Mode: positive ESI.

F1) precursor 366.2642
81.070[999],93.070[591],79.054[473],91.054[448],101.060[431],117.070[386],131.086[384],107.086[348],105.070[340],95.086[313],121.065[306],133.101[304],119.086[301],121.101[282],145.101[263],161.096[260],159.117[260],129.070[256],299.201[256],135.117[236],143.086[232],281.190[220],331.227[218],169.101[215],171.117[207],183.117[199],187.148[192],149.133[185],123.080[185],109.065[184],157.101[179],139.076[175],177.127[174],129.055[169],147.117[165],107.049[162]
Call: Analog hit: 7-ethenyl-1,4a,7-trimethyl-3,4,4b,5,6,9,10,10a-octahydro-2H-phenanthrene-1-carboxylic acid | C=CC1(C)C=C2CCC3C(C)(C(=O)O)CCCC3(C)C2CC1 | [M+NH4]+ | delta +46.0055 | +CH2O2. 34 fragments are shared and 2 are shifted. Likely C21H32O4, observed as [M+NH4]+. The formula is firmer than the structure. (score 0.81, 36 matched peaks). Eluted at 605 s.
Annotated peaks: 183.117: C14H15+ (loss of C7H21NO4); 171.117: C13H15+ (loss of C8H21NO4); 169.101: C13H13+ (loss of C8H23NO4); 159.117: C12H15+; 157.101: C12H13+; 147.117: C11H15+; 145.101: C11H13+; 143.086: C11H11+; 139.076: C8H11O2+; 129.070: C10H9+; 129.055: C6H9O3+; 121.065: C8H9O+; 119.086: C9H11+; 117.070: C9H9+; 109.065: C7H9O+; 107.086: C8H11+; 107.049: C7H7O+; 105.070: C8H9+; 101.060: C5H9O2+; 95.086: C7H11+; 93.070: C7H9+; 91.054: C7H7+; 81.070: C6H9+; 79.054: C6H7+

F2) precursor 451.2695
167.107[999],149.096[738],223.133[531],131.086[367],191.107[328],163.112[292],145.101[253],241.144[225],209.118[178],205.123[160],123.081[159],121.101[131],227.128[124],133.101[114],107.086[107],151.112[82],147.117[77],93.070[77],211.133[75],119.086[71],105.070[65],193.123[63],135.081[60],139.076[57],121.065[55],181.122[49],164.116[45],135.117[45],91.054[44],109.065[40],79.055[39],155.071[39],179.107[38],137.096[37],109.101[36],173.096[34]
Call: Ion formula C25H39O7+; adduct and structure open. (p = 0.98). Eluted at 597 s.
Annotated peaks: 241.144: C13H21O4+; 227.128: C12H19O4+; 223.133: C13H19O3+; 211.133: C12H19O3+; 209.118: C12H17O3+; 205.123: C13H17O2+; 193.123: C12H17O2+; 191.107: C12H15O2+; 181.122: C11H17O2+; 167.107: C10H15O2+; 163.112: C11H15O+; 151.112: C10H15O+; 149.096: C10H13O+; 147.117: C11H15+; 145.101: C11H13+; 139.076: C8H11O2+; 135.117: C10H15+; 135.081: C9H11O+; 121.065: C8H9O+; 119.086: C9H11+; 107.086: C8H11+; 105.070: C8H9+; 93.070: C7H9+; 91.054: C7H7+

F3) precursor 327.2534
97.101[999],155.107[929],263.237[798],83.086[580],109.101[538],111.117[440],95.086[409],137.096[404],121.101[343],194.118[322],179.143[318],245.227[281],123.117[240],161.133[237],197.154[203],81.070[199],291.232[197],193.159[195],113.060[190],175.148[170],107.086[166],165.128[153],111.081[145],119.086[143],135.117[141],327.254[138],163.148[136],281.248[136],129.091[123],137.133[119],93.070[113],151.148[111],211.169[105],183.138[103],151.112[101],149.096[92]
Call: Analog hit: FA 18:2 | [M+H]+ | delta +46.0055 | +CH2O2. 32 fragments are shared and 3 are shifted. So [M+H]+ of C19H34O4. The link is tentative. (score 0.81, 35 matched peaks). Eluted at 602 s.
Annotated peaks: 327.254: precursor; 291.232: C19H31O2+ (loss of 2 H2O); 281.248: C18H33O2+ (loss of CH2O2); 263.237: C18H31O+ (loss of CH2O2 + H2O); 245.227: C18H29+ (loss of CH6O4); 211.169: C13H23O2+ (loss of C6H12O2); 197.154: C12H21O2+ (loss of C7H14O2); 193.159: C13H21O+ (loss of C6H14O3); 183.138: C11H19O2+ (loss of C8H16O2); 179.143: C12H19O+ (loss of C7H16O3); 175.148: C13H19+ (loss of C6H16O4); 165.128: C11H17O+ (loss of C8H18O3); 163.148: C12H19+ (loss of C7H16O4); 161.133: C12H17+ (loss of C7H18O4); 155.107: C9H15O2+ (loss of C10H20O2); 151.148: C11H19+ (loss of C8H16O4); 151.112: C10H15O+ (loss of C9H20O3); 137.133: C10H17+ (loss of C9H18O4); 137.096: C9H13O+ (loss of C10H22O3); 135.117: C10H15+ (loss of C9H20O4); 129.091: C7H13O2+ (loss of C12H22O2); 123.117: C9H15+; 119.086: C9H11+; 111.117: C8H15+; 111.081: C7H11O+; 109.101: C8H13+; 107.086: C8H11+; 97.101: C7H13+; 95.086: C7H11+; 93.070: C7H9+; 83.086: C6H11+; 81.070: C6H9+

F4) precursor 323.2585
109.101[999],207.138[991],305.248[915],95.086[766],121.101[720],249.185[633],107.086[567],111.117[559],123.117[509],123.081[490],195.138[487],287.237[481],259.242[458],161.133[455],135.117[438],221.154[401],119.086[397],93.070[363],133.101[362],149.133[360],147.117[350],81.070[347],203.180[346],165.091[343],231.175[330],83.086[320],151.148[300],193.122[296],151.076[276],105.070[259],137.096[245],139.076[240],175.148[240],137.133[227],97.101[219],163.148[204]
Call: Likely formula C20H34O3 ([M+H]+, ion C20H35O3+). (p = 0.83). Eluted at 599 s.
Annotated peaks: 305.248: C20H33O2+ (loss of H2O); 287.237: C20H31O+ (loss of 2 H2O); 259.242: C19H31+ (loss of CH2O2 + H2O); 249.185: C16H25O2+ (loss of C4H10O); 221.154: C14H21O2+ (loss of C6H14O); 207.138: C13H19O2+ (loss of C7H16O); 203.180: C15H23+ (loss of C5H12O3); 195.138: C12H19O2+ (loss of C8H16O); 193.122: C12H17O2+ (loss of C8H18O); 175.148: C13H19+ (loss of C7H16O3); 165.091: C10H13O2+ (loss of C10H22O); 163.148: C12H19+ (loss of C8H16O3); 161.133: C12H17+ (loss of C8H18O3); 151.148: C11H19+ (loss of C9H16O3); 151.076: C9H11O2+ (loss of C11H24O); 149.133: C11H17+ (loss of C9H18O3); 147.117: C11H15+ (loss of C9H20O3); 139.076: C8H11O2+ (loss of C12H24O); 137.133: C10H17+ (loss of C10H18O3); 137.096: C9H13O+ (loss of C11H22O2); 135.117: C10H15+ (loss of C10H20O3); 123.117: C9H15+; 119.086: C9H11+; 111.117: C8H15+; 109.101: C8H13+; 107.086: C8H11+; 105.070: C8H9+; 97.101: C7H13+; 95.086: C7H11+; 93.070: C7H9+; 83.086: C6H11+; 81.070: C6H9+

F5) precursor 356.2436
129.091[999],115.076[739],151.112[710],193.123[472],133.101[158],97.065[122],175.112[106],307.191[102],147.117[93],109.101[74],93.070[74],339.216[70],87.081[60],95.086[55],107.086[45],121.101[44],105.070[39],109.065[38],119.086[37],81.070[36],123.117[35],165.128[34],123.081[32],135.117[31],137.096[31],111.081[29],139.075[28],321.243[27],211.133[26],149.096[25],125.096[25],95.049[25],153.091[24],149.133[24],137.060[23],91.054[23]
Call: Best ion formula, uncertain: C19H34NO5+. (p = 0.89). Eluted at 601 s.
Annotated peaks: 339.216: C19H31O5+ (loss of NH3); 307.191: C18H27O4+ (loss of CH7NO); 193.123: C12H17O2+ (loss of C7H17NO3); 175.112: C12H15O+ (loss of C7H19NO4); 151.112: C10H15O+; 147.117: C11H15+; 129.091: C7H13O2+; 115.076: C6H11O2+; 109.101: C8H13+; 107.086: C8H11+; 97.065: C6H9O+; 95.086: C7H11+; 93.070: C7H9+; 87.081: C5H11O+

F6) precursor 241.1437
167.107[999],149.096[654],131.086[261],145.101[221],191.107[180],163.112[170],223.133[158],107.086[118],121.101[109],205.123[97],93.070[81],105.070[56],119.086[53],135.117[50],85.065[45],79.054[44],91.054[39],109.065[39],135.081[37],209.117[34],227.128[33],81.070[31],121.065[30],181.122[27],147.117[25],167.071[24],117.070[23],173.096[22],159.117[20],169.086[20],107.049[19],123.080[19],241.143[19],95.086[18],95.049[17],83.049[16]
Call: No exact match. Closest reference: Methyl jasmonate, CCC=CCC1C(=O)CCC1CC(=O)OC ([M+H]+ 225.1485), shifted by +15.9949 (+O). 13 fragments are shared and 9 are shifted. Likely C13H20O4, observed as [M+H]+. The scaffold is a hypothesis. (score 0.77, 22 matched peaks) Possibly an in-source product of F2. Eluted at 597 s.
Annotated peaks: 241.143: precursor; 227.128: C12H19O4+ (loss of CH2); 223.133: C13H19O3+ (loss of H2O); 209.117: C12H17O3+ (loss of CH4O); 191.107: C12H15O2+ (loss of CH6O2); 181.122: C11H17O2+ (loss of C2H4O2); 169.086: C9H13O3+ (loss of C4H8O); 167.107: C10H15O2+ (loss of C3H6O2); 167.071: C9H11O3+ (loss of C4H10O); 163.112: C11H15O+ (loss of C2H6O3); 149.096: C10H13O+ (loss of C3H8O3); 147.117: C11H15+ (loss of C2H6O4); 135.081: C9H11O+ (loss of C4H10O3); 121.065: C8H9O+ (loss of C5H12O3); 119.086: C9H11+ (loss of C4H10O4); 109.065: C7H9O+ (loss of C6H12O3); 107.086: C8H11+ (loss of C5H10O4); 107.049: C7H7O+ (loss of C6H14O3); 105.070: C8H9+ (loss of C5H12O4); 93.070: C7H9+ (loss of C6H12O4); 91.054: C7H7+ (loss of C6H14O4); 81.070: C6H9+ (loss of C7H12O4)

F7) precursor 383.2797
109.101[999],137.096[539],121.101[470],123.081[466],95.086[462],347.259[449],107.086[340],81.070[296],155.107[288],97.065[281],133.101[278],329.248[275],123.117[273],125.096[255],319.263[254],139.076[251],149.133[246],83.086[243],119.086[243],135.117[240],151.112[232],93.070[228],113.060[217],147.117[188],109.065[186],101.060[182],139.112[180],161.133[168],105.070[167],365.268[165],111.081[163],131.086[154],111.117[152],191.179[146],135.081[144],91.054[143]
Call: Likely formula C22H38O5 ([M+H]+, ion C22H39O5+). (p = 0.86). Eluted at 602 s.
Annotated peaks: 365.268: C22H37O4+ (loss of H2O); 347.259: C22H35O3+ (loss of 2 H2O); 329.248: C22H33O2+ (loss of 3 H2O); 319.263: C21H35O2+ (loss of CH2O2 + H2O); 191.179: C14H23+ (loss of C8H16O5); 161.133: C12H17+; 155.107: C9H15O2+; 151.112: C10H15O+; 149.133: C11H17+; 147.117: C11H15+; 139.112: C9H15O+; 139.076: C8H11O2+; 137.096: C9H13O+; 135.117: C10H15+; 135.081: C9H11O+; 125.096: C8H13O+; 123.117: C9H15+; 119.086: C9H11+; 113.060: C6H9O2+; 111.117: C8H15+; 111.081: C7H11O+; 109.101: C8H13+; 109.065: C7H9O+; 107.086: C8H11+; 105.070: C8H9+; 101.060: C5H9O2+; 97.065: C6H9O+; 95.086: C7H11+; 93.070: C7H9+; 91.054: C7H7+; 83.086: C6H11+; 81.070: C6H9+

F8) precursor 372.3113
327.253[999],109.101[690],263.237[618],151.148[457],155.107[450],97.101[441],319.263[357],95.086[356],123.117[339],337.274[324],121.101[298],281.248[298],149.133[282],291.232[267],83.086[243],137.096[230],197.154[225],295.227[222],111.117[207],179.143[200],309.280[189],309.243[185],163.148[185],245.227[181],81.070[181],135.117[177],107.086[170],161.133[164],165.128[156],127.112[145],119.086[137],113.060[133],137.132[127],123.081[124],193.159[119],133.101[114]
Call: Ion formula C21H42NO4+; adduct and structure open. (p = 1.00). Eluted at 602 s.
Annotated peaks: 337.274: C21H37O3+ (loss of H2O + NH3); 327.253: C19H35O4+ (loss of C2H7N); 319.263: C21H35O2+ (loss of 2 H2O + NH3); 309.280: C20H37O2+ (loss of CH5NO2); 309.243: C19H33O3+ (loss of C2H9NO); 295.227: C18H31O3+ (loss of C3H11NO); 291.232: C19H31O2+ (loss of C2H11NO2); 281.248: C18H33O2+ (loss of C3H9NO2); 263.237: C18H31O+ (loss of C3H11NO3); 245.227: C18H29+ (loss of C3H13NO4); 197.154: C12H21O2+ (loss of C9H21NO2); 193.159: C13H21O+ (loss of C8H21NO3); 179.143: C12H19O+ (loss of C9H23NO3); 165.128: C11H17O+; 163.148: C12H19+; 161.133: C12H17+; 155.107: C9H15O2+; 151.148: C11H19+; 149.133: C11H17+; 137.132: C10H17+; 137.096: C9H13O+; 135.117: C10H15+; 127.112: C8H15O+; 123.117: C9H15+; 119.086: C9H11+; 113.060: C6H9O2+; 111.117: C8H15+; 109.101: C8H13+; 107.086: C8H11+; 97.101: C7H13+; 95.086: C7H11+; 83.086: C6H11+; 81.070: C6H9+

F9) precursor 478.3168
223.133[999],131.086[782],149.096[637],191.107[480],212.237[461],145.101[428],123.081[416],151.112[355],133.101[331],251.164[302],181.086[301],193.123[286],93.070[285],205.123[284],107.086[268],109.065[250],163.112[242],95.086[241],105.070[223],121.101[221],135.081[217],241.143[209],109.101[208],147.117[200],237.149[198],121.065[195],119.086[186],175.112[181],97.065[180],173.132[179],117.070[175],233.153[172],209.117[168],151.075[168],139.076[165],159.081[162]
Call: Ion formula C27H44NO6+; adduct and structure open. (p = 1.00). Eluted at 604 s.
Annotated peaks: 251.164: C15H23O3+; 237.149: C14H21O3+; 233.153: C15H21O2+; 223.133: C13H19O3+; 212.237: C14H30N+; 209.117: C12H17O3+; 205.123: C13H17O2+; 193.123: C12H17O2+; 191.107: C12H15O2+; 181.086: C10H13O3+; 175.112: C12H15O+; 173.132: C13H17+; 163.112: C11H15O+; 159.081: C11H11O+; 151.112: C10H15O+; 151.075: C9H11O2+; 149.096: C10H13O+; 147.117: C11H15+; 145.101: C11H13+; 139.076: C8H11O2+; 135.081: C9H11O+; 121.065: C8H9O+; 119.086: C9H11+; 117.070: C9H9+; 109.101: C8H13+; 109.065: C7H9O+; 107.086: C8H11+; 105.070: C8H9+; 97.065: C6H9O+; 95.086: C7H11+; 93.070: C7H9+

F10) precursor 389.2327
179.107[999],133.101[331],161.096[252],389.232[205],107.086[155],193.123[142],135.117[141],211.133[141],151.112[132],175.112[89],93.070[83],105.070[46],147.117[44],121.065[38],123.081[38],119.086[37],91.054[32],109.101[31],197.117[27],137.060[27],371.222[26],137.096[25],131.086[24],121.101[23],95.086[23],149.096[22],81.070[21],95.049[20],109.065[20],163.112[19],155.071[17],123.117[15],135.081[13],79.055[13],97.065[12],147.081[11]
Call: Ion formula C23H33O5+; adduct and structure open. (p = 1.00). Eluted at 599 s.
Annotated peaks: 389.232: precursor; 211.133: C12H19O3+ (loss of C11H14O2); 193.123: C12H17O2+ (loss of C11H16O3); 179.107: C11H15O2+; 175.112: C12H15O+; 161.096: C11H13O+; 151.112: C10H15O+; 147.117: C11H15+; 135.117: C10H15+; 107.086: C8H11+; 105.070: C8H9+; 93.070: C7H9+

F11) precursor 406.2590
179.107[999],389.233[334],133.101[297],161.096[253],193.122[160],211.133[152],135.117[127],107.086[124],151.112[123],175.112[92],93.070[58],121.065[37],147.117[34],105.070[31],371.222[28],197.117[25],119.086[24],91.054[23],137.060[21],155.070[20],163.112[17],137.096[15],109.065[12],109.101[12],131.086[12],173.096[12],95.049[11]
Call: Likely formula C23H32O5 ([M+NH4]+, ion C23H36NO5+). (p = 1.00). Eluted at 598 s.
Annotated peaks: 389.233: C23H33O5+ (loss of NH3); 211.133: C12H19O3+ (loss of C11H17NO2); 193.122: C12H17O2+; 179.107: C11H15O2+; 175.112: C12H15O+; 161.096: C11H13O+; 151.112: C10H15O+; 135.117: C10H15+; 107.086: C8H11+; 93.070: C7H9+

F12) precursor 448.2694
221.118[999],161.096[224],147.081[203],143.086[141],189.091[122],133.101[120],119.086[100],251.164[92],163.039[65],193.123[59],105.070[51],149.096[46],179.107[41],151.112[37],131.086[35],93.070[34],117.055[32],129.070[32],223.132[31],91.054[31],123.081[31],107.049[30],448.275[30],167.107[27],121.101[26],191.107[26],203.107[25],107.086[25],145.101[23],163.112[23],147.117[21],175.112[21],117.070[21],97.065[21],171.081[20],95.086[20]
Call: Likely formula C25H34O6 ([M+NH4]+, ion C25H38NO6+). (p = 0.90). Eluted at 605 s.
Annotated peaks: 448.275: precursor; 251.164: C15H23O3+ (loss of C10H15NO3); 221.118: C13H17O3+; 193.123: C12H17O2+; 189.091: C12H13O2+; 179.107: C11H15O2+; 163.039: C9H7O3+; 161.096: C11H13O+; 149.096: C10H13O+; 147.081: C10H11O+; 143.086: C11H11+; 119.086: C9H11+; 105.070: C8H9+

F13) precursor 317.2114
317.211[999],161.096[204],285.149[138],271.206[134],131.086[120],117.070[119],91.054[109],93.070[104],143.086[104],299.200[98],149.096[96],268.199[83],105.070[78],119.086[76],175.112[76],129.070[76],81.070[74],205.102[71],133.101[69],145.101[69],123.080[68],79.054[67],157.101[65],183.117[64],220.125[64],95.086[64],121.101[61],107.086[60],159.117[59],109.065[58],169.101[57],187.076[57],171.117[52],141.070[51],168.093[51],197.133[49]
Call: Ion formula C20H29O3+; adduct and structure open. (p = 1.00). Eluted at 604 s.
Ranked candidates for C20H28O3 [M+H]+: 15-deoxy-PGJ2, CCCCCC=CC=C1C(=O)C=CC1CC=CCCCC(=O)O 29%; other 71%
Annotated peaks: 317.211: precursor; 299.200: C20H27O2+ (loss of H2O); 271.206: C19H27O+ (loss of CH2O2); 220.125: C17H16+•; 197.133: C15H17+ (loss of C5H12O3); 187.076: C12H11O2+ (loss of C8H18O); 183.117: C14H15+ (loss of C6H14O3); 175.112: C12H15O+ (loss of C8H14O2); 171.117: C13H15+ (loss of C7H14O3); 169.101: C13H13+ (loss of C7H16O3); 168.093: C13H12+•; 161.096: C11H13O+ (loss of C9H16O2); 159.117: C12H15+ (loss of C8H14O3); 157.101: C12H13+ (loss of C8H16O3); 149.096: C10H13O+ (loss of C10H16O2); 145.101: C11H13+ (loss of C9H16O3); 143.086: C11H11+ (loss of C9H18O3); 141.070: C11H9+ (loss of C9H20O3); 129.070: C10H9+ (loss of C10H20O3); 119.086: C9H11+ (loss of C11H18O3); 117.070: C9H9+; 109.065: C7H9O+; 107.086: C8H11+; 105.070: C8H9+; 95.086: C7H11+; 93.070: C7H9+; 91.054: C7H7+; 81.070: C6H9+; 79.054: C6H7+

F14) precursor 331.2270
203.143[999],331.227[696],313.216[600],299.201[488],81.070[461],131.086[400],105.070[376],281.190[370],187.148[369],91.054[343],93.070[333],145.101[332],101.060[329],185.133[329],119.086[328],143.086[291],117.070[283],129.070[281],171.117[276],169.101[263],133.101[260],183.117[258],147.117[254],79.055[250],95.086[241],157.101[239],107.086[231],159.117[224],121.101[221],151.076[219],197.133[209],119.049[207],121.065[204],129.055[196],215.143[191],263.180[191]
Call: Ion formula C21H31O3+; adduct and structure open. (p = 1.00). Eluted at 606 s.
Annotated peaks: 331.227: precursor; 313.216: C21H29O2+ (loss of H2O); 299.201: C20H27O2+ (loss of CH4O); 281.190: C20H25O+ (loss of CH6O2); 263.180: C20H23+ (loss of CH8O3); 215.143: C15H19O+ (loss of C6H12O2); 203.143: C14H19O+ (loss of C7H12O2); 197.133: C15H17+ (loss of C6H14O3); 187.148: C14H19+ (loss of C7H12O3); 185.133: C14H17+ (loss of C7H14O3); 183.117: C14H15+ (loss of C7H16O3); 171.117: C13H15+ (loss of C8H16O3); 169.101: C13H13+ (loss of C8H18O3); 159.117: C12H15+ (loss of C9H16O3); 157.101: C12H13+ (loss of C9H18O3); 151.076: C9H11O2+ (loss of C12H20O); 147.117: C11H15+ (loss of C10H16O3); 145.101: C11H13+ (loss of C10H18O3); 143.086: C11H11+ (loss of C10H20O3); 129.070: C10H9+; 129.055: C6H9O3+; 121.065: C8H9O+; 119.086: C9H11+; 119.049: C8H7O+; 117.070: C9H9+; 107.086: C8H11+; 105.070: C8H9+; 101.060: C5H9O2+; 95.086: C7H11+; 93.070: C7H9+; 91.054: C7H7+; 81.070: C6H9+; 79.055: C6H7+

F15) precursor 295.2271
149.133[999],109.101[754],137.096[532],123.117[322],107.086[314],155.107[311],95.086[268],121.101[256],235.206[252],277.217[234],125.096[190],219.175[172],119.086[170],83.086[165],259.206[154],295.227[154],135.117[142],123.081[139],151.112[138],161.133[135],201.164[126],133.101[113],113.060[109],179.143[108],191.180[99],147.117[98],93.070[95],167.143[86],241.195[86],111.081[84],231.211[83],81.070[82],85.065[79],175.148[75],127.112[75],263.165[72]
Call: Ion formula C18H31O3+; adduct and structure open. (p = 1.00). Eluted at 600 s.
Annotated peaks: 295.227: precursor; 277.217: C18H29O2+ (loss of H2O); 259.206: C18H27O+ (loss of 2 H2O); 241.195: C18H25+ (loss of 3 H2O); 235.206: C16H27O+ (loss of C2H4O2); 231.211: C17H27+ (loss of CH2O2 + H2O); 219.175: C15H23O+ (loss of C3H8O2); 201.164: C15H21+ (loss of C3H10O3); 191.180: C14H23+ (loss of C4H8O3); 179.143: C12H19O+ (loss of C6H12O2); 175.148: C13H19+ (loss of C5H12O3); 167.143: C11H19O+ (loss of C7H12O2); 161.133: C12H17+ (loss of C6H14O3); 155.107: C9H15O2+ (loss of C9H16O); 151.112: C10H15O+ (loss of C8H16O2); 149.133: C11H17+ (loss of C7H14O3); 147.117: C11H15+ (loss of C7H16O3); 137.096: C9H13O+ (loss of C9H18O2); 135.117: C10H15+ (loss of C8H16O3); 127.112: C8H15O+ (loss of C10H16O2); 125.096: C8H13O+ (loss of C10H18O2); 123.117: C9H15+ (loss of C9H16O3); 119.086: C9H11+ (loss of C9H20O3); 113.060: C6H9O2+ (loss of C12H22O); 111.081: C7H11O+ (loss of C11H20O2); 109.101: C8H13+ (loss of C10H18O3); 107.086: C8H11+ (loss of C10H20O3); 95.086: C7H11+; 93.070: C7H9+; 85.065: C5H9O+; 83.086: C6H11+; 81.070: C6H9+

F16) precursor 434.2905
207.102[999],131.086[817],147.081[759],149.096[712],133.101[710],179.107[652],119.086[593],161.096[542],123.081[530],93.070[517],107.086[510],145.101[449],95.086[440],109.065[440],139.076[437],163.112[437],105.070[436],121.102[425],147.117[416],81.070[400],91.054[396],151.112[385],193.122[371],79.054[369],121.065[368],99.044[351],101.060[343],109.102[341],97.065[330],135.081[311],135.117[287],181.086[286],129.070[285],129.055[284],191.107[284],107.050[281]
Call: Best ion formula, uncertain: C25H40NO5+. (p = 0.79). Eluted at 600 s.
Annotated peaks: 207.102: C12H15O3+; 193.122: C12H17O2+; 191.107: C12H15O2+; 181.086: C10H13O3+; 179.107: C11H15O2+; 163.112: C11H15O+; 161.096: C11H13O+; 151.112: C10H15O+; 149.096: C10H13O+; 147.117: C11H15+; 147.081: C10H11O+; 145.101: C11H13+; 139.076: C8H11O2+; 135.117: C10H15+; 135.081: C9H11O+; 129.070: C10H9+; 129.055: C6H9O3+; 121.065: C8H9O+; 119.086: C9H11+; 109.102: C8H13+; 109.065: C7H9O+; 107.086: C8H11+; 107.050: C7H7O+; 105.070: C8H9+; 101.060: C5H9O2+; 99.044: C5H7O2+; 97.065: C6H9O+; 95.086: C7H11+; 93.070: C7H9+; 91.054: C7H7+; 81.070: C6H9+; 79.054: C6H7+

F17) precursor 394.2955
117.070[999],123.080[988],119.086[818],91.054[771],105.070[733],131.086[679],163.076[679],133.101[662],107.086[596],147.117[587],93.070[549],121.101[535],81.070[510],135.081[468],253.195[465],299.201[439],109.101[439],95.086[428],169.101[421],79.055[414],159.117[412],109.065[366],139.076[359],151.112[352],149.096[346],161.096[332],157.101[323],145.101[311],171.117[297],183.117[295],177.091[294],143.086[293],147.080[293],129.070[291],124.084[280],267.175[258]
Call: Ion formula C23H40NO4+; adduct and structure open. (p = 1.00). Eluted at 606 s.
Annotated peaks: 299.201: C20H27O2+ (loss of C3H13NO2); 183.117: C14H15+; 177.091: C11H13O2+; 171.117: C13H15+; 169.101: C13H13+; 163.076: C10H11O2+; 161.096: C11H13O+; 159.117: C12H15+; 157.101: C12H13+; 151.112: C10H15O+; 149.096: C10H13O+; 147.117: C11H15+; 147.080: C10H11O+; 145.101: C11H13+; 143.086: C11H11+; 139.076: C8H11O2+; 135.081: C9H11O+; 129.070: C10H9+; 119.086: C9H11+; 117.070: C9H9+; 109.101: C8H13+; 109.065: C7H9O+; 107.086: C8H11+; 105.070: C8H9+; 95.086: C7H11+; 93.070: C7H9+; 91.054: C7H7+; 81.070: C6H9+; 79.055: C6H7+

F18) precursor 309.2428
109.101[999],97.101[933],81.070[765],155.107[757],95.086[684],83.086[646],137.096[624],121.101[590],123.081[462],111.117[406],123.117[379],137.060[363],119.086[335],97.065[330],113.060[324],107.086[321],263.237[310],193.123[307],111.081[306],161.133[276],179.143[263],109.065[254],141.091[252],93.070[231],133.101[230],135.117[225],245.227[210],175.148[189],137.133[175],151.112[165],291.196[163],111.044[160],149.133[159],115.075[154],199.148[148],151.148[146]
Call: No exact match. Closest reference: FA 18:2 ([M+H]+ 281.2475), shifted by +27.9949 (+CO). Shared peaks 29, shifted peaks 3. Ion C19H33O3+, neutral C19H32O3. Treat the relationship as a lead only. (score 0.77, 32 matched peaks). Eluted at 602 s.
Annotated peaks: 263.237: C18H31O+ (loss of CH2O2); 245.227: C18H29+ (loss of CH2O2 + H2O); 193.123: C12H17O2+ (loss of C7H16O); 179.143: C12H19O+ (loss of C7H14O2); 175.148: C13H19+ (loss of C6H14O3); 161.133: C12H17+ (loss of C7H16O3); 151.148: C11H19+ (loss of C8H14O3); 151.112: C10H15O+ (loss of C9H18O2); 149.133: C11H17+ (loss of C8H16O3); 137.133: C10H17+ (loss of C9H16O3); 137.096: C9H13O+ (loss of C10H20O2); 135.117: C10H15+ (loss of C9H18O3); 123.117: C9H15+ (loss of C10H18O3); 119.086: C9H11+ (loss of C10H22O3); 111.117: C8H15+ (loss of C11H18O3); 111.081: C7H11O+ (loss of C12H22O2); 109.101: C8H13+; 109.065: C7H9O+; 107.086: C8H11+; 97.101: C7H13+; 97.065: C6H9O+; 95.086: C7H11+; 93.070: C7H9+; 83.086: C6H11+; 81.070: C6H9+

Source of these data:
Source: Pseudo-nitzschia cuspidata
Mass spectrometer: Q Exactive
Treatment: jasmonic acid
Method: Q Exactive
Study: 220420 PcuspJA EnvMetabOrbi
Tags: Ocean
MassIVE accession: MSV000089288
